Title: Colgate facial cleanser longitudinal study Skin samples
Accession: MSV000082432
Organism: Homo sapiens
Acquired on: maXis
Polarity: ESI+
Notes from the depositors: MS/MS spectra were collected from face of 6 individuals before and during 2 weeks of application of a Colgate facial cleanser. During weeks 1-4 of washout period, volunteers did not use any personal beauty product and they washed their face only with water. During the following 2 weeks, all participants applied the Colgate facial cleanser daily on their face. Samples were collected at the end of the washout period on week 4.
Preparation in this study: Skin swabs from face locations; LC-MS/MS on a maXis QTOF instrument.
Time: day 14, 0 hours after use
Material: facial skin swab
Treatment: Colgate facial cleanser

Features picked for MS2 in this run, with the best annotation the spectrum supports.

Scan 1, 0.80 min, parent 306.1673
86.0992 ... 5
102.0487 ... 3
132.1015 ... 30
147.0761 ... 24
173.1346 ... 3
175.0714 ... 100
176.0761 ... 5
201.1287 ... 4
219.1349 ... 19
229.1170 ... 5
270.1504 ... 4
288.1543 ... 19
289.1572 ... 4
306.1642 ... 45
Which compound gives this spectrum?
Likely formula C12H23N3O6 ([M+H]+, ion C12H24N3O6+). Class: Polypeptides. Estimated probability 0.98.
Fragment ions: m/z 306.1642 C12H24N3O6+ (precursor) | m/z 288.1543 C12H22N3O5+ (loss of H2O) | m/z 229.1170 C10H17N2O4+ (loss of C2H7NO2) | m/z 219.1349 C9H19N2O4+ (loss of C3H5NO2) | m/z 175.0714 C6H11N2O4+ (loss of C6H13NO2) | m/z 147.0761 C5H11N2O3+ (loss of C7H13NO3) | m/z 132.1015 C6H14NO2+ (loss of C6H10N2O4)
Possible structures for C12H23N3O6 [M+H]+ (probability): Ser-Ser-Leu, CC(C)CC(NC(=O)C(CO)NC(=O)C(N)CO)C(=O)O 30% | Ser-Ser-Ile, CCC(C)C(NC(=O)C(CO)NC(=O)C(N)CO)C(=O)O 11% | not listed 59%

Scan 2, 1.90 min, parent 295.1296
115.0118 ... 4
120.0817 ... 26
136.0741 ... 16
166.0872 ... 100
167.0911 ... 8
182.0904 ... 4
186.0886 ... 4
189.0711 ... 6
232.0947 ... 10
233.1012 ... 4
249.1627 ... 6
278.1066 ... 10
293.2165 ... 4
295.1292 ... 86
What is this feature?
[M+H]+ of C14H18N2O5. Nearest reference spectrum Glutamylphenylalanine, O=C(O)C(N)CCC(=O)NC(Cc1ccccc1)C(=O)O; the fit is partial, so an isomer is as likely. (Carboxylic acids and derivatives).
Fragment ions: m/z 295.1292 C14H19N2O5+ (precursor) | m/z 232.0947 C13H14NO3+ (loss of CH5NO2) | m/z 166.0872 C9H12NO2+ (loss of C5H7NO3) | m/z 120.0817 C8H10N+ (loss of C6H9NO5)

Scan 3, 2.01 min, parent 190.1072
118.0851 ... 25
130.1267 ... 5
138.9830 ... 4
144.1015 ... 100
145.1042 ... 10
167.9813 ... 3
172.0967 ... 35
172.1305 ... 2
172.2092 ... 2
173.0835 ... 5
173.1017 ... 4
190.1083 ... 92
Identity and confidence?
Composition C8H16NO4+; not identified further. Class: Carboxylic acids and derivatives. Estimated probability 1.00.
Fragment ions: m/z 190.1083 C8H16NO4+ (precursor) | m/z 172.0967 C8H14NO3+ (loss of H2O) | m/z 144.1015 C7H14NO2+ (loss of CH2O2) | m/z 118.0851 C5H12NO2+ (loss of C3H4O2)

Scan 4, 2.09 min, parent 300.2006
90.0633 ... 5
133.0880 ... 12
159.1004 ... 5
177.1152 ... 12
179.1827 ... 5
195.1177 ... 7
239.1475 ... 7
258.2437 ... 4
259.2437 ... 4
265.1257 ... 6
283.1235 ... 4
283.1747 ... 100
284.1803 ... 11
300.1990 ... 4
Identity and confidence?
Composition C12H30NO7+; not identified further. Another ion of the same compound would help confirm this. Estimated probability 0.91.
Fragment ions: m/z 300.1990 C12H30NO7+ (precursor) | m/z 283.1747 C12H27O7+ (loss of NH3) | m/z 239.1475 C10H23O6+ (loss of C2H7NO) | m/z 159.1004 C8H15O3+ (loss of C4H15NO4)

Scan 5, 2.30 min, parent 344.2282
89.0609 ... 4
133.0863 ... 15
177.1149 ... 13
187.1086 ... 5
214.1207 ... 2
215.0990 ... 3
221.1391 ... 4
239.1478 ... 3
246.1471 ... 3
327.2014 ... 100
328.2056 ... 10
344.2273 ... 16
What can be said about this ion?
C14H30O8, seen as [M+NH4]+; assigned to heptaethylene glycol, OCCOCCOCCOCCOCCOCCOCCO. Class: Organooxygen compounds. Estimated probability 0.95.
Fragment ions: m/z 344.2273 C14H34NO8+ (precursor) | m/z 327.2014 C14H31O8+ (loss of NH3) | m/z 133.0863 C6H13O3+ from *CCOCCOCCO
Possible structures for C14H30O8 [M+NH4]+ (probability): heptaethylene glycol, OCCOCCOCCOCCOCCOCCOCCO 95% | not listed 5%

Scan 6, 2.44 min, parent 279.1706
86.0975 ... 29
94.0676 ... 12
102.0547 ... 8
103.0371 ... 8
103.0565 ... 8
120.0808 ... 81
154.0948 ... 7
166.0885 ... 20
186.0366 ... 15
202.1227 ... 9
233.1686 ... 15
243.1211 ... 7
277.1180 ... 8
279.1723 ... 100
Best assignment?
Likely formula C15H22N2O3 ([M+H]+, ion C15H23N2O3+). Class: Carboxylic acids and derivatives. Estimated probability 0.93.
Fragment ions: m/z 279.1723 C15H23N2O3+ (precursor) | m/z 202.1227 C13H16NO+ (loss of C2H7NO2) | m/z 120.0808 C8H10N+ (loss of C7H13NO3) | m/z 102.0547 C4H8NO2+ (loss of C11H15NO) | m/z 86.0975 C5H12N+ (loss of C10H11NO3)
Possible structures for C15H22N2O3 [M+H]+ (probability): H-Leu-Phe-OH, CC(C)CC(N)C(=O)NC(Cc1ccccc1)C(=O)O 19% | not listed 81%

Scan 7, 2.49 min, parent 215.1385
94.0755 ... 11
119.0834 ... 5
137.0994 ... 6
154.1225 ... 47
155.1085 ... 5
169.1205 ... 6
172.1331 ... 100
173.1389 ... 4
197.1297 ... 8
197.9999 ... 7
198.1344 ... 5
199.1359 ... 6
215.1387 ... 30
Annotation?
Likely formula C10H18N2O3 ([M+H]+, ion C10H19N2O3+). Estimated probability 0.96.
Fragment ions: m/z 215.1387 C10H19N2O3+ (precursor) | m/z 197.1297 C10H17N2O2+ (loss of H2O) | m/z 172.1331 C9H18NO2+ (loss of HNCO) | m/z 154.1225 C9H16NO+ (loss of CH3NO2)
Possible structures for C10H18N2O3 [M+H]+ (probability): Dethiobiotin, CC1NC(=O)NC1CCCCCC(=O)O 38% | 2-[1-[(carbamoylamino)methyl]cyclohexyl]acetic acid, NC(=O)NCC1(CC(=O)O)CCCCC1 16% | not listed 46%

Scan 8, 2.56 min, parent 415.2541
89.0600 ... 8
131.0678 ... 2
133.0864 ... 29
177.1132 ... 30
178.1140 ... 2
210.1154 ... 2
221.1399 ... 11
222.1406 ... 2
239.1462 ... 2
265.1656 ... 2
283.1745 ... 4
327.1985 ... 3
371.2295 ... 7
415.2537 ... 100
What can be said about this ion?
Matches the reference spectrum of Nonaethylene glycol. Formula C18H38O10, ion [M+H]+, structure OCCOCCOCCOCCOCCOCCOCCOCCOCCO. Compound class: Organooxygen compounds.
Fragment ions: m/z 415.2537 C18H39O10+ (precursor) | m/z 371.2295 C16H35O9+ (loss of C2H4O) | m/z 327.1985 C14H31O8+ from *OCCOCCOCCOCCOCCOCCOCCO | m/z 283.1745 C12H27O7+ from *OCCOCCOCCOCCOCCOCCO | m/z 265.1656 C12H25O6+ from *CCOCCOCCOCCOCCOCCO | m/z 177.1132 C8H17O4+ from *CCOCCOCCOCCO | m/z 133.0864 C6H13O3+ from *CCOCCOCCO | m/z 89.0600 C4H9O2+ from *CCOCCO

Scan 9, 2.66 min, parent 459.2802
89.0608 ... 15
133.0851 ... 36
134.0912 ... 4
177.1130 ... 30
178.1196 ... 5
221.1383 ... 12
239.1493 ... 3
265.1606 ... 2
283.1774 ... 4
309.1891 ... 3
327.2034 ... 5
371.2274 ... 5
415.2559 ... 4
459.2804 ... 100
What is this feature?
[M+H]+, C20H42O11, C(CO)OCCOCCOCCOCCOCCOCCOCCOCCOCCO, decaethylene glycol [level 2]. (Organic oxygen compounds > Organooxygen compounds).
Fragment ions: m/z 459.2804 C20H43O11+ (precursor) | m/z 415.2559 C18H39O10+ (loss of C2H4O) | m/z 371.2274 C16H35O9+ from *OCCOCCOCCOCCOCCOCCOCCOCCO | m/z 327.2034 C14H31O8+ from *OCCOCCOCCOCCOCCOCCOCCO | m/z 309.1891 C14H29O7+ from *CCOCCOCCOCCOCCOCCOCCO | m/z 239.1493 C10H23O6+ from *OCCOCCOCCOCCOCCO | m/z 221.1383 C10H21O5+ from *CCOCCOCCOCCOCCO | m/z 177.1130 C8H17O4+ from *CCOCCOCCOCCO | m/z 133.0851 C6H13O3+ from *CCOCCOCCO | m/z 89.0608 C4H9O2+ from *CCOCCO

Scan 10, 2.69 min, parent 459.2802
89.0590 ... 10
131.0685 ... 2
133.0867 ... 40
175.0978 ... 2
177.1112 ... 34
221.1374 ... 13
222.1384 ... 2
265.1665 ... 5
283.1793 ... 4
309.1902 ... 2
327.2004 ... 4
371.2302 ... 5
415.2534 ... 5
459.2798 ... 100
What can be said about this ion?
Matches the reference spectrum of decaethylene glycol. Formula C20H42O11, ion [M+H]+, structure OCCOCCOCCOCCOCCOCCOCCOCCOCCOCCO. Compound class: Organic oxygen compounds > Organooxygen compounds.
Fragment ions: m/z 459.2798 C20H43O11+ (precursor) | m/z 415.2534 C18H39O10+ (loss of C2H4O) | m/z 327.2004 C14H31O8+ from *OCCOCCOCCOCCOCCOCCOCCO | m/z 309.1902 C14H29O7+ from *CCOCCOCCOCCOCCOCCOCCO | m/z 221.1374 C10H21O5+ from *CCOCCOCCOCCOCCO | m/z 177.1112 C8H17O4+ from *CCOCCOCCOCCO | m/z 133.0867 C6H13O3+ from *CCOCCOCCO | m/z 89.0590 C4H9O2+ from *CCOCCO

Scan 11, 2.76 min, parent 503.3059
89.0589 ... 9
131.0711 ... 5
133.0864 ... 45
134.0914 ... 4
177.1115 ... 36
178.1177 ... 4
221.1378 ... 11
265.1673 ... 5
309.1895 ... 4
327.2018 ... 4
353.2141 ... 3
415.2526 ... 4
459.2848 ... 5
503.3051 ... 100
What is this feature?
Composition C22H47O12+; not identified further. Class: Organooxygen compounds. Possibly formed in the source. Estimated probability 0.99.
Fragment ions: m/z 503.3051 C22H47O12+ (precursor) | m/z 415.2526 C18H39O10+ (loss of C4H8O2) | m/z 353.2141 C16H33O8+ (loss of C6H14O4) | m/z 327.2018 C14H31O8+ (loss of C8H16O4) | m/z 309.1895 C14H29O7+ (loss of C8H18O5) | m/z 221.1378 C10H21O5+ | m/z 177.1115 C8H17O4+ | m/z 133.0864 C6H13O3+ | m/z 131.0711 C6H11O3+ | m/z 89.0589 C4H9O2+

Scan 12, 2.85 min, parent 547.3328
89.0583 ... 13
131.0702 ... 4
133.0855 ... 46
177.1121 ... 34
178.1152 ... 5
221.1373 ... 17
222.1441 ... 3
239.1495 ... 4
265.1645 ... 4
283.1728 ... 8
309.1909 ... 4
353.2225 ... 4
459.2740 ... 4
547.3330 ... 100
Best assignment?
Composition C24H51O13+; not identified further. Class: Organooxygen compounds. Estimated probability 0.99.
Fragment ions: m/z 547.3330 C24H51O13+ (precursor) | m/z 309.1909 C14H29O7+ | m/z 283.1728 C12H27O7+ | m/z 265.1645 C12H25O6+ | m/z 239.1495 C10H23O6+ | m/z 221.1373 C10H21O5+ | m/z 177.1121 C8H17O4+ | m/z 133.0855 C6H13O3+ | m/z 131.0702 C6H11O3+ | m/z 89.0583 C4H9O2+

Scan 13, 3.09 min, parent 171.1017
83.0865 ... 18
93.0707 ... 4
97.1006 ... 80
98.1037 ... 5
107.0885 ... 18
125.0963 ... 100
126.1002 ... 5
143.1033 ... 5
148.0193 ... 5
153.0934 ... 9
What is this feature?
Composition C9H15O3+; not identified further. Estimated probability 0.98.
Fragment ions: m/z 125.0963 C8H13O+ (loss of CH2O2) | m/z 97.1006 C7H13+ (loss of C2H2O3) | m/z 83.0865 C6H11+ (loss of C3H4O3)
Possible structures for C9H14O3 [M+H]+ (probability): 3-butyl-3-methyloxolane-2,5-dione, CCCCC1(C)CC(=O)OC1=O 5% | 3,3,4,4-tetramethyloxane-2,6-dione, CC1(C)CC(=O)OC(=O)C1(C)C 5% | 3-methyl-3-propyloxane-2,6-dione, CCCC1(C)CCC(=O)OC1=O 3% | not listed 87%

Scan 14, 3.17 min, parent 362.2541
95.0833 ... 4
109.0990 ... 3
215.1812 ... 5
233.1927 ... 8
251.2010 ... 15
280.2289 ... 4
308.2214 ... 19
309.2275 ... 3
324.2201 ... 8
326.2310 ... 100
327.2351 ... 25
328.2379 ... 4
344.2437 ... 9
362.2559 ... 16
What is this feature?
Likely formula C18H35NO6 ([M+H]+, ion C18H36NO6+). Class: Carboxylic acids and derivatives. Estimated probability 0.98.
Fragment ions: m/z 362.2559 C18H36NO6+ (precursor) | m/z 344.2437 C18H34NO5+ (loss of H2O) | m/z 326.2310 C18H32NO4+ (loss of 2 H2O) | m/z 308.2214 C18H30NO3+ (loss of 3 H2O) | m/z 280.2289 C17H30NO2+ (loss of CH6O4) | m/z 251.2010 C16H27O2+ (loss of C2H9NO4)
Possible structures for C18H35NO6 [M+H]+ (probability): O=C(O)CNC(=O)CCCCCCCC(O)C(O)CCCCCCO (in silico) 17% | not listed 83%

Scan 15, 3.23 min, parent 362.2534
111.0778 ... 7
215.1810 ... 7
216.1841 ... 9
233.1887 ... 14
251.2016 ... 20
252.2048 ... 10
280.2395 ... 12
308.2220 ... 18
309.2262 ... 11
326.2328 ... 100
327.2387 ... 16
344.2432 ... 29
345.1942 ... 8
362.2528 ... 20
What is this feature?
Likely formula C18H35NO6 ([M+H]+, ion C18H36NO6+). Class: Carboxylic acids and derivatives. Estimated probability 0.92.
Fragment ions: m/z 362.2528 C18H36NO6+ (precursor) | m/z 344.2432 C18H34NO5+ (loss of H2O) | m/z 326.2328 C18H32NO4+ (loss of 2 H2O) | m/z 309.2262 C15H33O6+ (loss of C3H3N) | m/z 308.2220 C18H30NO3+ (loss of 3 H2O) | m/z 251.2016 C16H27O2+ (loss of C2H9NO4) | m/z 233.1887 C16H25O+ (loss of C2H11NO5)
Possible structures for C18H35NO6 [M+H]+ (probability): O=C(O)CNC(=O)CCCCCCCC(O)C(O)CCCCCCO (in silico) 17% | not listed 83%

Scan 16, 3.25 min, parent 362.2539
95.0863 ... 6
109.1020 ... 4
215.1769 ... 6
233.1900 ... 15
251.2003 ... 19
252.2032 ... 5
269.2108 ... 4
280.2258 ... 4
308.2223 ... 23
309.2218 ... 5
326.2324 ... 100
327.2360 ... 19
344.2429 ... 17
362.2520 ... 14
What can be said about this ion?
Likely formula C18H35NO6 ([M+H]+, ion C18H36NO6+). Class: Carboxylic acids and derivatives. Estimated probability 0.99.
Fragment ions: m/z 362.2520 C18H36NO6+ (precursor) | m/z 344.2429 C18H34NO5+ (loss of H2O) | m/z 326.2324 C18H32NO4+ (loss of 2 H2O) | m/z 308.2223 C18H30NO3+ (loss of 3 H2O) | m/z 280.2258 C17H30NO2+ (loss of CH6O4) | m/z 269.2108 C16H29O3+ (loss of C2H7NO3) | m/z 251.2003 C16H27O2+ (loss of C2H9NO4) | m/z 233.1900 C16H25O+ (loss of C2H11NO5) | m/z 95.0863 C7H11+
Possible structures for C18H35NO6 [M+H]+ (probability): O=C(O)CNC(=O)CCCCCCCC(O)C(O)CCCCCCO (in silico) 17% | not listed 83%

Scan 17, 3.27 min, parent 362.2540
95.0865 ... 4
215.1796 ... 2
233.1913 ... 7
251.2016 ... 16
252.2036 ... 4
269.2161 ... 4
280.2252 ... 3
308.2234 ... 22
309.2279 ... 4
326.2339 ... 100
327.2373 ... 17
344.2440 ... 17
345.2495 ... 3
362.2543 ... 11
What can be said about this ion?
Likely formula C18H35NO6 ([M+H]+, ion C18H36NO6+). Class: Carboxylic acids and derivatives. Estimated probability 0.99.
Fragment ions: m/z 362.2543 C18H36NO6+ (precursor) | m/z 344.2440 C18H34NO5+ (loss of H2O) | m/z 326.2339 C18H32NO4+ (loss of 2 H2O) | m/z 308.2234 C18H30NO3+ (loss of 3 H2O) | m/z 251.2016 C16H27O2+ (loss of C2H9NO4) | m/z 233.1913 C16H25O+ (loss of C2H11NO5)
Possible structures for C18H35NO6 [M+H]+ (probability): O=C(O)CNC(=O)CCCCCCCC(O)C(O)CCCCCCO (in silico) 17% | not listed 83%

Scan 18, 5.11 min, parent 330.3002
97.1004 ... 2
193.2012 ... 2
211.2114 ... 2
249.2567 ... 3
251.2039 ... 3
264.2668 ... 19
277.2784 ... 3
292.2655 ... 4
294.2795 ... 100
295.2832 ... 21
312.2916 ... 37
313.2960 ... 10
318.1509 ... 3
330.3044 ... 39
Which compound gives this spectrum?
Likely formula C19H39NO3 ([M+H]+, ion C19H40NO3+). Estimated probability 0.93.
Fragment ions: m/z 312.2916 C19H38NO2+ (loss of H2O) | m/z 294.2795 C19H36NO+ (loss of 2 H2O) | m/z 264.2668 C18H34N+ (loss of CH6O3)

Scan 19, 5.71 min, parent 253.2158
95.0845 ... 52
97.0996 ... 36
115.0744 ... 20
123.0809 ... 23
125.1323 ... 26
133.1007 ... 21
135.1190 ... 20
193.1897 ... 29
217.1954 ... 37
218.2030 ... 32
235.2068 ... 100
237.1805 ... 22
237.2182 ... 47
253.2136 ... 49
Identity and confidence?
Composition C16H29O2+; not identified further. Estimated probability 0.99.
Fragment ions: m/z 253.2136 C16H29O2+ (precursor) | m/z 235.2068 C16H27O+ (loss of H2O) | m/z 217.1954 C16H25+ (loss of 2 H2O) | m/z 133.1007 C10H13+ (loss of C6H16O2) | m/z 125.1323 C9H17+ (loss of C7H12O2) | m/z 123.0809 C8H11O+ (loss of C8H18O) | m/z 115.0744 C6H11O2+ (loss of C10H18) | m/z 95.0845 C7H11+ (loss of C9H18O2)

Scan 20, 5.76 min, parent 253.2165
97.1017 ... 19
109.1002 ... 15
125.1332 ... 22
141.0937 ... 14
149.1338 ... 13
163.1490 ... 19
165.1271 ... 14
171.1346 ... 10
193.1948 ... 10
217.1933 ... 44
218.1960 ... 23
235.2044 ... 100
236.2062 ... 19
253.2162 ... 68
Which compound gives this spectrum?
Composition C16H29O2+; not identified further. Estimated probability 0.98.
Fragment ions: m/z 253.2162 C16H29O2+ (precursor) | m/z 235.2044 C16H27O+ (loss of H2O) | m/z 217.1933 C16H25+ (loss of 2 H2O) | m/z 193.1948 C14H25+ (loss of C2H4O2) | m/z 165.1271 C11H17O+ (loss of C5H12O) | m/z 163.1490 C12H19+ (loss of C4H10O2) | m/z 125.1332 C9H17+ (loss of C7H12O2) | m/z 109.1002 C8H13+ (loss of C8H16O2) | m/z 97.1017 C7H13+ (loss of C9H16O2)

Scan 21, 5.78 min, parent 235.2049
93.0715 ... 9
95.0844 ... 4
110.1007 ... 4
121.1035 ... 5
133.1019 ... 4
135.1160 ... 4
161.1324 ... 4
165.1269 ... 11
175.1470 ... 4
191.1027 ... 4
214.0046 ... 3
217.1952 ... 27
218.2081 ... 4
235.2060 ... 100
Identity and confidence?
Composition C16H27O+; not identified further. Estimated probability 0.98.
Fragment ions: m/z 235.2060 C16H27O+ (precursor) | m/z 217.1952 C16H25+ (loss of H2O) | m/z 175.1470 C13H19+ (loss of C3H8O) | m/z 165.1269 C11H17O+ (loss of C5H10) | m/z 161.1324 C12H17+ (loss of C4H10O) | m/z 135.1160 C10H15+ (loss of C6H12O) | m/z 133.1019 C10H13+ (loss of C6H14O) | m/z 95.0844 C7H11+ (loss of C9H16O)
Possible structures for C16H26O [M+H]+ (probability): CC1CC(C)(C)C2=C(CC3(C)OC3C2)C1(C)C 30% | C=C1CCC2=C(C)CCC(C(C)C)C2(C)C1O 6% | C=C1CC2(C)OC3(CC2C(C)C)C(C)CCC13 6% | CC(C)C1OC2CCCCC2C2=CCCCC21 3% | not listed 55%

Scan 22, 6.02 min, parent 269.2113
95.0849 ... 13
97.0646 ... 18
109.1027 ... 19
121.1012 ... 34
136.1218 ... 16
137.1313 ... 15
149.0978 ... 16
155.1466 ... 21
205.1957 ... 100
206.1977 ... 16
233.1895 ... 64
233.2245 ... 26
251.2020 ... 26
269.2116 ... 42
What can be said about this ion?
Composition C16H29O3+; not identified further. Estimated probability 0.97.
Fragment ions: m/z 269.2116 C16H29O3+ (precursor) | m/z 251.2020 C16H27O2+ (loss of H2O) | m/z 233.1895 C16H25O+ (loss of 2 H2O) | m/z 205.1957 C15H25+ (loss of CH2O2 + H2O) | m/z 137.1313 C10H17+ (loss of C6H12O3) | m/z 121.1012 C9H13+ (loss of C7H16O3) | m/z 97.0646 C6H9O+ (loss of C10H20O2) | m/z 95.0849 C7H11+ (loss of C9H18O3)

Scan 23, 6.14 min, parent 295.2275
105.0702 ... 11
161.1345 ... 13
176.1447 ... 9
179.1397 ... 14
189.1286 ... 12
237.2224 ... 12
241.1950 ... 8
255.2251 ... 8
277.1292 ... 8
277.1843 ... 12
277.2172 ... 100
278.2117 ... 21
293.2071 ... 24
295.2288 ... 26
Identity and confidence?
Composition C18H31O3+; not identified further. Class: Fatty Acyls. Estimated probability 0.97.
Fragment ions: m/z 295.2288 C18H31O3+ (precursor) | m/z 277.2172 C18H29O2+ (loss of H2O) | m/z 241.1950 C18H25+ (loss of 3 H2O) | m/z 237.2224 C16H29O+ (loss of C2H2O2) | m/z 105.0702 C8H9+ (loss of C10H22O3)

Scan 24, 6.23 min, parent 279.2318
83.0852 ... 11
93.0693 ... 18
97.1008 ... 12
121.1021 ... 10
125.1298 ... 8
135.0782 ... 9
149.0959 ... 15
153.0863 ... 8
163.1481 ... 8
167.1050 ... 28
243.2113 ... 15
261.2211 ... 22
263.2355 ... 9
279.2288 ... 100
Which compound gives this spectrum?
Composition C18H31O2+; not identified further. Estimated probability 0.99.
Fragment ions: m/z 279.2288 C18H31O2+ (precursor) | m/z 261.2211 C18H29O+ (loss of H2O) | m/z 243.2113 C18H27+ (loss of 2 H2O) | m/z 167.1050 C10H15O2+ (loss of C8H16) | m/z 163.1481 C12H19+ (loss of C6H12O2) | m/z 149.0959 C10H13O+ (loss of C8H18O) | m/z 121.1021 C9H13+ (loss of C9H18O2) | m/z 97.1008 C7H13+ (loss of C11H18O2) | m/z 93.0693 C7H9+ (loss of C11H22O2) | m/z 83.0852 C6H11+ (loss of C12H20O2)

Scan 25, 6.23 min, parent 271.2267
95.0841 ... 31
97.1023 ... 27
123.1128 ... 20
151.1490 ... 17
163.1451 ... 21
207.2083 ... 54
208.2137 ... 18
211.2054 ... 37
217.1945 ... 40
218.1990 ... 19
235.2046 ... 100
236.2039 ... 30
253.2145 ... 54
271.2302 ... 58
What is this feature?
Composition C16H31O3+; not identified further. Estimated probability 0.98.
Fragment ions: m/z 253.2145 C16H29O2+ (loss of H2O) | m/z 235.2046 C16H27O+ (loss of 2 H2O) | m/z 217.1945 C16H25+ (loss of 3 H2O) | m/z 211.2054 C14H27O+ (loss of C2H4O2) | m/z 151.1490 C11H19+ (loss of C5H12O3) | m/z 97.1023 C7H13+ (loss of C9H18O3) | m/z 95.0841 C7H11+ (loss of C9H20O3)

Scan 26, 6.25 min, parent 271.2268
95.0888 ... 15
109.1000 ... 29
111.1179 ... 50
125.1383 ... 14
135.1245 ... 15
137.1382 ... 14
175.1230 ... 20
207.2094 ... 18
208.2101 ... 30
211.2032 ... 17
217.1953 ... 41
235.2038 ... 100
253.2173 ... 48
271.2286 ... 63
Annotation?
Composition C16H31O3+; not identified further. Estimated probability 0.94.
Fragment ions: m/z 271.2286 C16H31O3+ (precursor) | m/z 253.2173 C16H29O2+ (loss of H2O) | m/z 235.2038 C16H27O+ (loss of 2 H2O) | m/z 217.1953 C16H25+ (loss of 3 H2O) | m/z 207.2094 C15H27+ (loss of CH2O2 + H2O) | m/z 111.1179 C8H15+ (loss of C8H16O3) | m/z 109.1000 C8H13+ (loss of C8H18O3)

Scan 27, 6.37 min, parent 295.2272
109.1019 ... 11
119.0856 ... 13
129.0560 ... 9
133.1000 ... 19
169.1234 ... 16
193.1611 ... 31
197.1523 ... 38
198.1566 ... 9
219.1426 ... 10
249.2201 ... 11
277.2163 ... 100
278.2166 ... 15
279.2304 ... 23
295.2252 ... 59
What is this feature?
Composition C18H31O3+; not identified further. Estimated probability 0.97.
Fragment ions: m/z 295.2252 C18H31O3+ (precursor) | m/z 277.2163 C18H29O2+ (loss of H2O) | m/z 249.2201 C17H29O+ (loss of CH2O2) | m/z 197.1523 C12H21O2+ (loss of C6H10O) | m/z 169.1234 C10H17O2+ (loss of C8H14O) | m/z 133.1000 C10H13+ (loss of C8H18O3) | m/z 119.0856 C9H11+ (loss of C9H20O3) | m/z 109.1019 C8H13+ (loss of C10H18O3)

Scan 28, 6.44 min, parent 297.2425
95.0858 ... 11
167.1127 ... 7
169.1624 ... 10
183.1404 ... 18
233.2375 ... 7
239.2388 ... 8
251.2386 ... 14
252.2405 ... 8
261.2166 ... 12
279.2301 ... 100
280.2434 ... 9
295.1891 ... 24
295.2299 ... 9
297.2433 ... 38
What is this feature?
Composition C18H33O3+; not identified further. Estimated probability 1.00.
Fragment ions: m/z 297.2433 C18H33O3+ (precursor) | m/z 279.2301 C18H31O2+ (loss of H2O) | m/z 251.2386 C17H31O+ (loss of CH2O2) | m/z 95.0858 C7H11+

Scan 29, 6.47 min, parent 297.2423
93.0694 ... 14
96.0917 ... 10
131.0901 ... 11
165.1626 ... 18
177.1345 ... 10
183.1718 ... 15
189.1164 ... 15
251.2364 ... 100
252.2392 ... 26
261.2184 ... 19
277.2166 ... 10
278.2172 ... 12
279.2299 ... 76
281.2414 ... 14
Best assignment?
Composition C18H33O3+; not identified further. Estimated probability 0.98.
Fragment ions: m/z 279.2299 C18H31O2+ (loss of H2O) | m/z 251.2364 C17H31O+ (loss of CH2O2) | m/z 165.1626 C12H21+ (loss of C6H12O3) | m/z 93.0694 C7H9+

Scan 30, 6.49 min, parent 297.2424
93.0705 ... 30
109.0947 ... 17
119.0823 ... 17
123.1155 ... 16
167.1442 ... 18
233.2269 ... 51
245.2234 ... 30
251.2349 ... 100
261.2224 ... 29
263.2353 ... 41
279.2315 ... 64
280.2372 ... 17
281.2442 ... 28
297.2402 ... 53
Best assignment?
Composition C18H33O3+; not identified further. Estimated probability 0.98.
Fragment ions: m/z 297.2402 C18H33O3+ (precursor) | m/z 279.2315 C18H31O2+ (loss of H2O) | m/z 261.2224 C18H29O+ (loss of 2 H2O) | m/z 251.2349 C17H31O+ (loss of CH2O2) | m/z 233.2269 C17H29+ (loss of CH2O2 + H2O) | m/z 123.1155 C9H15+ (loss of C9H18O3) | m/z 93.0705 C7H9+

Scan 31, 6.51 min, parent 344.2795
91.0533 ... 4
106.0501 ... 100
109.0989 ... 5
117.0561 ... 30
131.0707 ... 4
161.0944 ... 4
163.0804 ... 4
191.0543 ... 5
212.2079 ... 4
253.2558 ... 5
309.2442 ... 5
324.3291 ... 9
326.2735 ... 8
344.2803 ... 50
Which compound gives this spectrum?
Composition C19H38NO4+; not identified further. Class: Carboxylic acids and derivatives. Estimated probability 0.99.
Fragment ions: m/z 344.2803 C19H38NO4+ (precursor) | m/z 309.2442 C19H33O3+ (loss of H2O + NH3) | m/z 106.0501 C3H8NO3+

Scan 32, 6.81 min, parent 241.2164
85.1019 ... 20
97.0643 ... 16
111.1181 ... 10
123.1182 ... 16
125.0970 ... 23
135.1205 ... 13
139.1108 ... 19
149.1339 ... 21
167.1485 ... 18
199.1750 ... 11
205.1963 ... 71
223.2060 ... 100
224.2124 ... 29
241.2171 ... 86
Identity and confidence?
Likely formula C15H28O2 ([M+H]+, ion C15H29O2+). Estimated probability 0.91.
Fragment ions: m/z 241.2171 C15H29O2+ (precursor) | m/z 223.2060 C15H27O+ (loss of H2O) | m/z 205.1963 C15H25+ (loss of 2 H2O) | m/z 139.1108 C9H15O+ (loss of C6H14O) | m/z 125.0970 C8H13O+ (loss of C7H16O) | m/z 97.0643 C6H9O+ (loss of C9H20O) | m/z 85.1019 C6H13+ (loss of C9H16O2)

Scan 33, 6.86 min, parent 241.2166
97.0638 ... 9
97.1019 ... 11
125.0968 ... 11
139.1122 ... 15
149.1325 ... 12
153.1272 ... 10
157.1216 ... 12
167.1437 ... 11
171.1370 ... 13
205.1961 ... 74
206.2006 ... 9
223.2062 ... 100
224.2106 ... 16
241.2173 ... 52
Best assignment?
Likely formula C15H28O2 ([M+H]+, ion C15H29O2+). Estimated probability 0.94.
Fragment ions: m/z 241.2173 C15H29O2+ (precursor) | m/z 223.2062 C15H27O+ (loss of H2O) | m/z 205.1961 C15H25+ (loss of 2 H2O) | m/z 171.1370 C10H19O2+ (loss of C5H10) | m/z 167.1437 C11H19O+ (loss of C4H10O) | m/z 157.1216 C9H17O2+ (loss of C6H12) | m/z 153.1272 C10H17O+ (loss of C5H12O) | m/z 139.1122 C9H15O+ (loss of C6H14O) | m/z 125.0968 C8H13O+ (loss of C7H16O) | m/z 97.1019 C7H13+ (loss of C8H16O2) | m/z 97.0638 C6H9O+ (loss of C9H20O)
